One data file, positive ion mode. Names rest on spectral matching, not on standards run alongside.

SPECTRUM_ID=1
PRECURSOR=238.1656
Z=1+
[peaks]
(70.0654,16) = C4H8N+
(88.0760,100) = C4H10NO+
(89.0600,21) = C4H9O2+
(90.0916,2)
(118.0866,3)
(133.0864,15) = C6H13O3+
(151.0868,3)
(220.0984,3)
//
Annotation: Ion formula C10H24NO5+; adduct and structure open. Estimated probability 1.00. It comes off at 9.3 min.

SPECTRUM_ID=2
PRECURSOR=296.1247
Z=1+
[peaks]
(58.0657,6) = C3H8N+
(59.0495,9) = C3H7O+
(103.0394,55) = C4H7O3+
(104.0426,23)
(162.0666,44) = C8H8N3O+
(174.0665,24) = C9H8N3O+
(204.0776,6) = C10H10N3O2+ (C3H8O3 lost)
(215.0917,8) = C10H15O5+ (C3H3N3 lost)
(278.1138,20) = C13H16N3O4+ (H2O lost)
(296.1252,100) = C13H18N3O5+ precursor
//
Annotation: Ion C13H18N3O5+; neutral C13H17N3O5, RDBE 7; structure open. It comes off at 9.4 min.

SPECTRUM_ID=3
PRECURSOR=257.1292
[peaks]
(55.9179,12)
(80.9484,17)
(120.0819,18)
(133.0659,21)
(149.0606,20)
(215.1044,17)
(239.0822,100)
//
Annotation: Not annotated. It comes off at 10.1 min.

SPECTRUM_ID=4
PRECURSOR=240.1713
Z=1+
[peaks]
(59.0495,31) = C3H7O+
(103.0756,40) = C5H11O2+
(130.0865,18) = C6H12NO2+
(136.1202,8)
(151.0762,14) = C9H11O2+ (C3H11N3 lost)
(164.0054,59)
(194.1181,15) = C11H16NO2+ (CH6N2 lost)
(196.1340,100) = C11H18NO2+ (CH4N2 lost)
(208.1340,19)
(240.1727,65) = C12H22N3O2+ precursor
//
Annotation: Ion formula C12H22N3O2+; adduct and structure open. Estimated probability 0.96. It comes off at 10.2 min.

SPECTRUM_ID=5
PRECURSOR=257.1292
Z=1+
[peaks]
(105.0703,15) = C8H9+
(107.0492,9) = C7H7O+
(121.0654,27) = C8H9O+
(123.0445,63) = C7H7O2+
(133.0654,42) = C9H9O+
(137.0603,8) = C8H9O2+
(149.0602,100) = C9H9O2+
(151.0397,8)
(161.0602,64) = C10H9O2+ (C5H8N2 lost)
(167.0711,15)
//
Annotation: Ion formula C15H17N2O2+; adduct and structure open. Estimated probability 0.90. It comes off at 10.9 min.

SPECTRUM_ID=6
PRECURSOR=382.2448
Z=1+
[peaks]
(59.0496,100) = C3H7O+
(72.0810,11)
(73.0287,18) = C3H5O2+
(80.9481,9)
(103.0757,19) = C5H11O2+
(117.0549,11) = C5H9O3+
(131.0502,10) = C9H7O+
(131.0706,69) = C6H11O3+
(145.0765,6)
(294.3273,7)
//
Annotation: C17H36NO8+; most likely C17H32O8 as [M+NH4]+. No structure assigned. Estimated probability 0.93. It comes off at 11.1 min.

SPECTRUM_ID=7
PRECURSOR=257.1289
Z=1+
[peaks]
(80.9480,17)
(107.0492,11) = C7H7O+
(121.0653,13) = C8H9O+
(123.0445,17) = C7H7O2+
(133.0653,19) = C9H9O+
(149.0602,36) = C9H9O2+
(161.0603,21) = C10H9O2+ (C5H8N2 lost)
(208.0794,8)
(242.1054,100) = C14H14N2O2+•
(257.1292,58) = C15H17N2O2+ precursor
//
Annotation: Ion formula C15H17N2O2+; adduct and structure open. Estimated probability 0.99. It comes off at 11.3 min.

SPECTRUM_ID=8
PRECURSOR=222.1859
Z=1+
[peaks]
(58.0654,2) = C3H8N+ dimethyliminium
(73.0650,1)
(107.0495,38) = C7H7O+
(119.0496,3)
(121.0652,32) = C8H9O+
(135.0809,13) = C9H11O+ (C5H13N lost)
(163.0394,1)
(177.1275,1)
(178.1230,2)
(222.1859,100) = C14H24NO+ precursor
//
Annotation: Tapentadol, C14H23NO, [M+H]+, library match (level 2). SMILES CCC(c1cccc(O)c1)C(C)CN(C)C. (Benzenoids / Benzene and substituted derivatives). It comes off at 11.4 min.

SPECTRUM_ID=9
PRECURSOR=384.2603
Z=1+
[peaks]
(57.0339,5) = C3H5O+
(59.0496,100) = C3H7O+
(117.0550,34) = C5H9O3+
(117.0914,15) = C6H13O2+
//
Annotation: C17H38NO8+; most likely C17H34O8 as [M+NH4]+. No structure assigned. Estimated probability 0.96. It comes off at 11.5 min.

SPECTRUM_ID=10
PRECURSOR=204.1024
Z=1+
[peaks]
(84.0892,6)
(97.1017,8)
(98.1051,7)
(106.0655,7) = C7H8N+ (C5H6O2 lost)
(109.1017,7)
(112.0840,5)
(126.1000,11)
(144.0451,100) = C9H6NO+ (C3H8O lost)
(186.0923,5) = C12H12NO+ (H2O lost)
(204.1031,18) = C12H14NO2+ precursor
//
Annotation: Ion formula C12H14NO2+; adduct and structure open. Estimated probability 0.99. It comes off at 12.7 min.

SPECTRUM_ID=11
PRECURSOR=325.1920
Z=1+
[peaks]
(58.0655,3)
(84.0811,17) = C5H10N+
(86.0967,100) = C5H12N+
(91.0546,75) = C7H7+
(109.0452,16)
(116.0498,2)
(233.1656,44) = C14H21N2O+ (C6H4O lost)
(234.0721,2)
(262.1034,10)
(325.1922,8) = C20H25N2O2+ precursor
//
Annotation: Ion formula C20H25N2O2+; adduct and structure open. Estimated probability 0.99. It comes off at 12.9 min.

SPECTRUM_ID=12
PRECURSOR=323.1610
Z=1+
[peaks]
(58.0656,2)
(84.0811,17) = C5H10N+
(86.0967,100) = C5H12N+
(91.0546,76) = C7H7+
(109.0451,4)
(233.1656,42) = C14H21N2O+ (C2H2O4 lost)
//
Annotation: C16H23N2O5+; most likely C16H22N2O5 as [M+H]+. No structure assigned. Estimated probability 0.81. It comes off at 13.0 min.

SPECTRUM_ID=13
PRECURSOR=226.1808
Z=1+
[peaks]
(69.0701,20) = C5H9+
(81.0702,46) = C6H9+
(83.0858,49) = C6H11+
(95.0858,40) = C7H11+
(97.1015,32) = C7H13+
(107.0859,37) = C8H11+
(121.1016,31) = C9H13+
(163.1486,51) = C12H19+ (CH5NO2 lost)
(180.1752,100) = C12H22N+ (CH2O2 lost)
(226.1802,36) = C13H24NO2+ precursor
//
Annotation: Ion formula C13H24NO2+; adduct and structure open. Estimated probability 1.00. It comes off at 13.3 min.
Structure candidates, most likely first: 13-amino-13-oxotridecanoic acid, NC(=O)CCCCCCCCCCCC(=O)O as [M+H-H2O]+ (in silico) (0.09); azacyclotetradecane-2,14-dione, O=C1CCCCCCCCCCCC(=O)N1 as [M+H]+ (0.03); 12-(methylamino)-12-oxododecanoic acid, CNC(=O)CCCCCCCCCCC(=O)O as [M+H-H2O]+ (0.03); not listed (0.85)

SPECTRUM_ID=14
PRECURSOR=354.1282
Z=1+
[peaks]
(84.0810,15) = C5H10N+
(210.0379,27) = C13H8NS+
(221.1079,29) = C15H13N2+
(227.0647,2)
(247.1231,2)
(253.0800,100) = C15H13N2S+
(279.0956,18) = C17H15N2S+ (C2H5NO2 lost)
(354.1280,49) = C19H20N3O2S+ precursor
//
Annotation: C19H20N3O2S+; most likely C19H19N3O2S as [M+H]+. No structure assigned. Likely class: Benzothiazepines. Estimated probability 0.99. It comes off at 13.9 min.
Structure candidates for C19H19N3O2S [M+H]+, most likely first: O=C(O)CN1CCN(C2=Nc3ccccc3Sc3ccccc32)CC1 (in silico) (0.20); not listed (0.80)

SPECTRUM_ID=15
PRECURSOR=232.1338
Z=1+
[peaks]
(58.0655,4) = C3H8N+
(81.0701,4) = C6H9+
(122.1054,4)
(144.1026,8) = C7H14NO2+ (C7H4 lost)
(174.1286,16) = C12H16N+ (C2H2O2 lost)
(186.0621,5)
(188.0707,8) = C11H10NO2+ (C3H8 lost)
(203.0950,66) = C12H13NO2+•
(204.1028,33) = C12H14NO2+ (C2H4 lost)
(232.1343,100) = C14H18NO2+ precursor
//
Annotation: C14H18NO2+; most likely C14H17NO2 as [M+H]+. No structure assigned. Estimated probability 0.96. It comes off at 15.7 min.
Structure candidates, most likely first: 7-Diethylamino-4-methylcoumarin, CCN(CC)c1ccc2c(C)cc(=O)oc2c1 as [M+H]+ (0.30); CCCN1CCOC2c3cc(O)ccc3OCC21 as [M+H-H2O]+ (0.05); not listed (0.65)

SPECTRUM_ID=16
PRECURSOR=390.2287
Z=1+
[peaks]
(80.9480,13)
(89.0601,7)
(95.0858,3)
(107.0497,8) = C7H7O+
(135.0809,63) = C9H11O+
(149.0238,5) = C8H5O3+
(161.0966,10) = C11H13O+
(191.1072,100) = C12H15O2+
(223.1339,11) = C13H19O3+
(390.2278,4) = C22H32NO5+ precursor
//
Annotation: C22H32NO5+; most likely C22H28O5 as [M+NH4]+. No structure assigned. Likely class: Benzene and substituted derivatives. Estimated probability 0.99. It comes off at 16.0 min.
Structure candidates for C22H28O5 [M+NH4]+, most likely first: COCC(O)COc1ccc(C(C)(C)c2ccc(OCC3CO3)cc2)cc1 (0.46); COC(CO)COc1ccc(C(C)(C)c2ccc(OCC3CO3)cc2)cc1 (0.10); not listed (0.44)

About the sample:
MS platform: Q Exactive
Preparation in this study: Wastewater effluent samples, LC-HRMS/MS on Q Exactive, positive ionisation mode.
Material: wastewater effluent
Method: positive mode LC-MS/MS Q Exactive
Project: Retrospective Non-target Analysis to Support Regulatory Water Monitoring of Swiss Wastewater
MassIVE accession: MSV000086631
